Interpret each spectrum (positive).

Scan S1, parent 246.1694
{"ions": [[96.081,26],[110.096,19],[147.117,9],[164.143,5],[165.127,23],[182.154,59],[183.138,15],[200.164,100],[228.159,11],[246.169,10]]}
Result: Ion formula C12H24NO4+; adduct and structure open. Class: Carboxylic acids and derivatives. Estimated probability 1.00. Observed at 3.5 min.
Peak assignments: 246.169: C12H24NO4+ precursor; 228.159: C12H22NO3+ (loss of H2O); 200.164: C11H22NO2+ (loss of CH2O2); 183.138: C11H19O2+ (loss of CH5NO2); 182.154: C11H20NO+ (loss of CH2O2 + H2O); 165.127: C11H17O+ (loss of CH7NO3); 164.143: C11H18N+ (loss of CH6O4); 147.117: C11H15+ (loss of CH9NO4); 110.096: C7H12N+; 96.081: C6H10N+

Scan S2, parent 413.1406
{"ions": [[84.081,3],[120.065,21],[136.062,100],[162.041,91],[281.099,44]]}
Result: C15H20N6O8, seen as [M+H]+. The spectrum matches N6-Threonylcarbamoyladenosine, CC(O)C(NC(=O)Nc1ncnc2c1ncn2C1OC(CO)C(O)C1O)C(=O)O (MSI level 2). Belongs to Purine nucleosides. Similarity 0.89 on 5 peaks. Observed at 3.5 min.
Peak assignments: 281.099: C10H13N6O4+; 162.041: C6H4N5O+; 136.062: C5H6N5+ protonated adenine; 120.065: C4H10NO3+

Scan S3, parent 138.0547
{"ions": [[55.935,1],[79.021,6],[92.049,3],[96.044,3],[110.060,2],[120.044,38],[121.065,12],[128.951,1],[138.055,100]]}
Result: Ion formula C7H8NO2+; adduct and structure open. Estimated probability 1.00. Observed at 3.6 min.
Peak assignments: 138.055: C7H8NO2+ precursor; 120.044: C7H6NO+ (loss of H2O); 110.060: C6H8NO+ (loss of CO); 96.044: C5H6NO+ (loss of C2H2O); 92.049: C6H6N+ (loss of CH2O2)

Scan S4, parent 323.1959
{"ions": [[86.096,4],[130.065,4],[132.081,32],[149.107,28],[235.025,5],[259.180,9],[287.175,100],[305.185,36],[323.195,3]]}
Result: Ion formula probably C17H27N2O4+. Estimated probability 0.69. Observed at 3.6 min.
Peak assignments: 323.195: C17H27N2O4+ precursor; 305.185: C17H25N2O3+ (loss of H2O); 287.175: C17H23N2O2+ (loss of 2 H2O); 259.180: C16H23N2O+ (loss of CH2O2 + H2O); 149.107: C9H13N2+; 132.081: C9H10N+

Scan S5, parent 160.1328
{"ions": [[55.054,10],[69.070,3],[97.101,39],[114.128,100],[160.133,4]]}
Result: Ion formula C8H18NO2+; adduct and structure open. Class: Carboxylic acids and derivatives. Estimated probability 1.00. Observed at 3.8 min.
Peak assignments: 160.133: C8H18NO2+ precursor; 114.128: C7H16N+ (loss of CH2O2); 97.101: C7H13+ (loss of CH5NO2); 55.054: C4H7+

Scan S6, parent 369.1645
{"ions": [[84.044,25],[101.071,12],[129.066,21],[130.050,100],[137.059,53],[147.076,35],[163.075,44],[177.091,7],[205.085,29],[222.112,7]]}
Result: C17H25N2O7+; most likely C17H24N2O7 as [M+H]+. No structure assigned. Class: Carboxylic acids and derivatives. Estimated probability 1.00. Observed at 3.8 min.
Peak assignments: 222.112: C12H16NO3+; 205.085: C12H13O3+; 177.091: C11H13O2+; 163.075: C10H11O2+; 147.076: C5H11N2O3+; 137.059: C8H9O2+; 130.050: C5H8NO3+; 129.066: C5H9N2O2+; 101.071: C4H9N2O+; 84.044: C4H6NO+
Candidates for C17H24N2O7 [M+H]+, with the chance of each: COc1cc(CCC(O)CC(=O)NC(CCC(N)=O)C(=O)O)ccc1O (in silico): 0.20; none of these: 0.80

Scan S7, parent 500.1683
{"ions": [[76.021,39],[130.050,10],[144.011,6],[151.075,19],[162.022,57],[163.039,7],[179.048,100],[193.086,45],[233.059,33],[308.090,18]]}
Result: C21H30N3O9S+; most likely C21H29N3O9S as [M+H]+. No structure assigned. Class: Carboxylic acids and derivatives. Estimated probability 0.99. Observed at 3.8 min.
Peak assignments: 308.090: C10H18N3O6S+; 193.086: C11H13O3+; 163.039: C9H7O3+; 162.022: C5H8NO3S+; 151.075: C9H11O2+; 144.011: C5H6NO2S+; 130.050: C5H8NO3+; 76.021: C2H6NS+

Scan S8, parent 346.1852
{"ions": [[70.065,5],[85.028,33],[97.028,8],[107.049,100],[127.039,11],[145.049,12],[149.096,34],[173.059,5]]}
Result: Ion formula C16H28NO7+; adduct and structure open. Class: Fatty Acyls. Estimated probability 1.00. Observed at 3.9 min.
Peak assignments: 173.059: C11H9O2+; 149.096: C10H13O+; 145.049: C6H9O4+; 127.039: C6H7O3+; 107.049: C7H7O+; 97.028: C5H5O2+; 85.028: C4H5O2+

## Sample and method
Sample origin: Nicotiana benthamiana
Instrument: Q Exactive
Preparation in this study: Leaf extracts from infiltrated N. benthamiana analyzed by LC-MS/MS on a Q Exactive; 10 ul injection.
Sample metadata: treatment: cinnamic acid-d6 injection; genotype: expressing PmSPS1 and PmSPS2; material: leaf
Study: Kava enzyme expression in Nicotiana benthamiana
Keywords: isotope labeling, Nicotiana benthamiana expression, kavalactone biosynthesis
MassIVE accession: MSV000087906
